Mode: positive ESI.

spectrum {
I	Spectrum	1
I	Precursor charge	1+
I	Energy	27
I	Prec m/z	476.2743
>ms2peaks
#1 81.070 | 4
#2 93.069 | 2
#3 95.085 | 5 C7H11+
#4 107.085 | 2
#5 109.101 | 3
#6 121.100 | 3
#7 135.116 | 2
#8 261.220 | 3
#9 304.262 | 3
#10 335.256 | 100 C21H35O3+ (loss of C2H8NO4P)
}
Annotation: Lipid: LPE 18:3 (C23H42NO7P, [M+H]+). Eluted at 1.9 min.

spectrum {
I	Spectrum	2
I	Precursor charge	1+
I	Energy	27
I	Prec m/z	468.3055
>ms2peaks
#1 104.106 | 3
#2 184.072 | 100 C5H15NO4P+
#3 450.295 | 2
#4 468.306 | 2 C22H47NO7P+ (precursor)
}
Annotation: Fragments are those of a lysophosphatidylcholine. Mass fits LPC 14:0, C22H46NO7P, as [M+H]+. The spectrum gives chain length, not branching or attachment site. Eluted at 1.9 min.

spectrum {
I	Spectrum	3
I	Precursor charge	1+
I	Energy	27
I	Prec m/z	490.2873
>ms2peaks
#1 86.096 | 12 C5H12N+
#2 97.101 | 2
#3 104.106 | 49 C5H14NO+
#4 111.116 | 2
#5 146.981 | 41 C2H5NaO4P+
#6 165.090 | 2
#7 207.100 | 68 C12H15O3+
#8 227.199 | 3
#9 285.240 | 28 C17H33O3+
#10 337.272 | 3
#11 431.214 | 100 C19H37NaO7P+ (loss of C3H9N)
#12 431.384 | 4
#13 473.396 | 8
#14 490.287 | 21 C22H46NNaO7P+ (precursor)
}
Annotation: Lipid LPC 14:0 (C22H46NO7P, [M+Na]+); chains and positions are not fixed. Eluted at 2.0 min.

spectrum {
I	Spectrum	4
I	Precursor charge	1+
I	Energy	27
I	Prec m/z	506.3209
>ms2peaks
#1 86.096 | 3
#2 104.106 | 17 C5H14NO+
#3 184.072 | 100 C5H15NO4P+
#4 337.272 | 3
#5 488.310 | 4
#6 506.321 | 6 C25H49NO7P+ (precursor)
}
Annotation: LPC 17:2, C25H48NO7P, [M+H]+; lysophosphatidylcholine by its class-specific fragments. Double-bond position and branching are not determined. Eluted at 2.0 min.

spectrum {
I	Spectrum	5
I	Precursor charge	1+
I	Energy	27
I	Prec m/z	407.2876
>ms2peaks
#1 81.069 | 2 C6H9+
#2 83.060 | 9 C4H7N2+
#3 84.044 | 15 C4H6NO+
#4 93.069 | 4 C7H9+
#5 95.085 | 4 C7H11+
#6 101.070 | 10 C4H9N2O+
#7 102.054 | 3 C4H8NO2+
#8 107.085 | 3 C8H11+
#9 109.100 | 2 C8H13+
#10 119.085 | 2 C9H11+
#11 121.100 | 7 C9H13+
#12 129.065 | 54 C5H9N2O2+
#13 130.049 | 100 C5H8NO3+
#14 133.100 | 2 C10H13+
#15 135.116 | 6 C10H15+
#16 145.100 | 2 C11H13+
#17 147.075 | 51 C5H11N2O3+
#18 147.116 | 2 C11H15+
#19 149.132 | 3 C11H17+
#20 161.131 | 2
#21 173.131 | 2 C13H17+
#22 243.209 | 3 C18H27+ (loss of C5H12N2O4)
#23 261.219 | 10 C18H29O+ (loss of C5H10N2O3)
}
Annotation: FA 18:3 amide of glutamine, C23H38N2O4, [M+H]+ (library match). Compound class: N-acyl amide. Eluted at 2.0 min.

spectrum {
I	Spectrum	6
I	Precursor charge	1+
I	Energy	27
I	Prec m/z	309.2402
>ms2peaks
#1 81.070 | 47 C6H9+
#2 83.085 | 16 C6H11+
#3 91.054 | 17 C7H7+
#4 93.069 | 59 C7H9+
#5 95.049 | 25 C6H7O+
#6 95.085 | 42 C7H11+
#7 97.064 | 17 C6H9O+
#8 97.101 | 26 C7H13+
#9 99.080 | 32 C6H11O+
#10 105.069 | 24 C8H9+
#11 107.085 | 49 C8H11+
#12 109.101 | 34 C8H13+
#13 119.085 | 28 C9H11+ (loss of C10H22O3)
#14 121.100 | 39 C9H13+ (loss of C10H20O3)
#15 125.095 | 30 C8H13O+ (loss of C11H20O2)
#16 133.100 | 39 C10H13+ (loss of C9H20O3)
#17 135.116 | 44 C10H15+ (loss of C9H18O3)
#18 139.111 | 18 C9H15O+ (loss of C10H18O2)
#19 145.100 | 20 C11H13+ (loss of C8H20O3)
#20 147.116 | 40 C11H15+ (loss of C8H18O3)
#21 149.132 | 23 C11H17+ (loss of C8H16O3)
#22 151.111 | 38 C10H15O+ (loss of C9H18O2)
#23 161.131 | 28 C12H17+ (loss of C7H16O3)
#24 163.111 | 19 C11H15O+ (loss of C8H18O2)
#25 175.147 | 16 C13H19+ (loss of C6H14O3)
#26 179.142 | 20 C12H19O+ (loss of C7H14O2)
#27 259.204 | 18 C18H27O+ (loss of CH6O2)
#28 277.214 | 100 C18H29O2+ (loss of CH4O)
}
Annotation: Ion formula C19H33O3+; adduct and structure open. Class: Fatty Acyls. Eluted at 2.0 min.

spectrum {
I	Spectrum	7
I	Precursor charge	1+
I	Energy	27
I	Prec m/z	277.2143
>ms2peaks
#1 77.038 | 9 C6H5+
#2 79.054 | 14 C6H7+ (loss of C12H22O2)
#3 81.069 | 52 C6H9+ (loss of C12H20O2)
#4 83.085 | 15 C6H11+ (loss of C12H18O2)
#5 91.054 | 22 C7H7+ (loss of C11H22O2)
#6 93.069 | 100 C7H9+ (loss of C11H20O2)
#7 95.049 | 9 C6H7O+ (loss of C12H22O)
#8 95.085 | 56 C7H11+ (loss of C11H18O2)
#9 97.064 | 10 C6H9O+ (loss of C12H20O)
#10 99.080 | 22 C6H11O+ (loss of C12H18O)
#11 105.069 | 25 C8H9+ (loss of C10H20O2)
#12 107.085 | 76 C8H11+ (loss of C10H18O2)
#13 109.101 | 19 C8H13+ (loss of C10H16O2)
#14 119.085 | 28 C9H11+ (loss of C9H18O2)
#15 121.100 | 71 C9H13+ (loss of C9H16O2)
#16 131.085 | 10 C10H11+ (loss of C8H18O2)
#17 133.100 | 26 C10H13+ (loss of C8H16O2)
#18 135.116 | 94 C10H15+ (loss of C8H14O2)
#19 145.100 | 10 C11H13+ (loss of C7H16O2)
#20 147.116 | 19 C11H15+ (loss of C7H14O2)
#21 149.132 | 28 C11H17+ (loss of C7H12O2)
#22 151.111 | 23 C10H15O+ (loss of C8H14O)
#23 159.116 | 10 C12H15+ (loss of C6H14O2)
#24 161.131 | 23 C12H17+ (loss of C6H12O2)
#25 163.111 | 12 C11H15O+ (loss of C7H14O)
#26 179.142 | 58 C12H19O+ (loss of C6H10O)
#27 259.204 | 10 C18H27O+ (loss of H2O)
#28 277.214 | 61 C18H29O2+ (precursor)
}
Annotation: Ion formula C18H29O2+; adduct and structure open. Eluted at 2.0 min.

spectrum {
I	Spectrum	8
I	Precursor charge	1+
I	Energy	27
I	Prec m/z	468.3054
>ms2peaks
#1 86.096 | 3
#2 104.106 | 29 C5H14NO+
#3 184.072 | 100 C5H15NO4P+
#4 285.241 | 2
#5 450.295 | 7 C22H45NO6P+ (loss of H2O)
#6 468.306 | 10 C22H47NO7P+ (precursor)
}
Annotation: Ion formula C22H47NO7P+; adduct and structure open. Class: Glycerophospholipids. Eluted at 2.0 min.

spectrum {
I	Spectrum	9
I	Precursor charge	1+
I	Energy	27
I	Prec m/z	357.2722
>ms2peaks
#1 83.060 | 9 C4H7N2+
#2 84.044 | 13 C4H6NO+
#3 95.085 | 4 C7H11+
#4 101.070 | 7 C4H9N2O+
#5 109.101 | 2 C8H13+
#6 129.065 | 42 C5H9N2O2+
#7 130.049 | 100 C5H8NO3+
#8 147.076 | 37 C5H11N2O3+
#9 211.204 | 3 C14H27O+ (loss of C5H10N2O3)
#10 228.231 | 12 C14H30NO+ (loss of C5H7NO3)
}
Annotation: Gln-C14:0, C19H36N2O4, [M+H]+, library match (level 2). SMILES CCCCCCCCCCCCCC(=O)NC(CCC(N)=O)C(=O)O Chain isomers are possible. Eluted at 2.0 min.

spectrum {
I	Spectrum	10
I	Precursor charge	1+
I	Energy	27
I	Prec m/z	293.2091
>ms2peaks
#1 81.069 | 13 C6H9+
#2 93.069 | 3 C7H9+
#3 95.085 | 13 C7H11+ (loss of C11H18O3)
#4 101.059 | 2
#5 107.085 | 3 C8H11+ (loss of C10H18O3)
#6 109.101 | 6 C8H13+ (loss of C10H16O3)
#7 119.084 | 2 C9H11+ (loss of C9H18O3)
#8 121.100 | 3 C9H13+ (loss of C9H16O3)
#9 123.116 | 3 C9H15+ (loss of C9H14O3)
#10 131.084 | 2 C10H11+ (loss of C8H18O3)
#11 133.100 | 2 C10H13+ (loss of C8H16O3)
#12 135.116 | 2 C10H15+ (loss of C8H14O3)
#13 137.095 | 1 C9H13O+ (loss of C9H16O2)
#14 137.132 | 3 C10H17+ (loss of C8H12O3)
#15 145.100 | 1 C11H13+ (loss of C7H16O3)
#16 149.022 | 2
#17 149.131 | 2 C11H17+ (loss of C7H12O3)
#18 151.111 | 2 C10H15O+ (loss of C8H14O2)
#19 151.147 | 1 C11H19+ (loss of C7H10O3)
#20 159.115 | 2 C12H15+ (loss of C6H14O3)
#21 163.111 | 1 C11H15O+ (loss of C7H14O2)
#22 163.147 | 1 C12H19+ (loss of C6H10O3)
#23 173.131 | 3 C13H17+ (loss of C5H12O3)
#24 177.126 | 2 C12H17O+ (loss of C6H12O2)
#25 243.209 | 1
#26 261.219 | 1
#27 275.199 | 1 C18H27O2+ (loss of H2O)
#28 293.209 | 100 C18H29O3+ (precursor)
}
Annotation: Level 3: related to FA 18:3, with +O -H2 (+13.9793 Da). That gives C18H28O3 ([M+H]+). Treat the relationship as a lead only. Eluted at 2.0 min.

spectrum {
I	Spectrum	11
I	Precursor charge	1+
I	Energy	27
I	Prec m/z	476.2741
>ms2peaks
#1 81.070 | 4
#2 93.069 | 2
#3 95.085 | 5 C7H11+
#4 109.101 | 3
#5 121.101 | 3
#6 195.002 | 3
#7 261.219 | 2
#8 304.261 | 3
#9 335.256 | 100 C21H35O3+ (loss of C2H8NO4P)
}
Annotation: Lipid: LPE 18:3 (C23H42NO7P, [M+H]+). Eluted at 2.1 min.

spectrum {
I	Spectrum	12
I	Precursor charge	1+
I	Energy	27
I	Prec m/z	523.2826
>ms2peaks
#1 81.069 | 2
#2 88.039 | 8 C3H6NO2+
#3 95.085 | 3
#4 106.049 | 6 C3H8NO3+
#5 155.009 | 5
#6 173.020 | 2
#7 246.228 | 2
#8 263.236 | 2
#9 264.239 | 5
#10 337.271 | 18
#11 338.275 | 100
#12 351.270 | 4
}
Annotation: Ion C28H36FN6O3+; neutral C28H35FN6O3, RDBE 14; structure open. Eluted at 2.1 min.

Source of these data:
Source: Helicoverpa armigera
Acquired on: Thermo Fusion Tribrid Orbitrap
Sample: medium: artificial diet; method: positive mode; time: early response (0.5-6 h); treatment: artificial diet with rCanPI-7 protease inhibitor; material: whole larvae; chromatography: Reversed phase; ACQUITY UPLC HSS T3 (100 x 2.1mm,1.8um)
Title: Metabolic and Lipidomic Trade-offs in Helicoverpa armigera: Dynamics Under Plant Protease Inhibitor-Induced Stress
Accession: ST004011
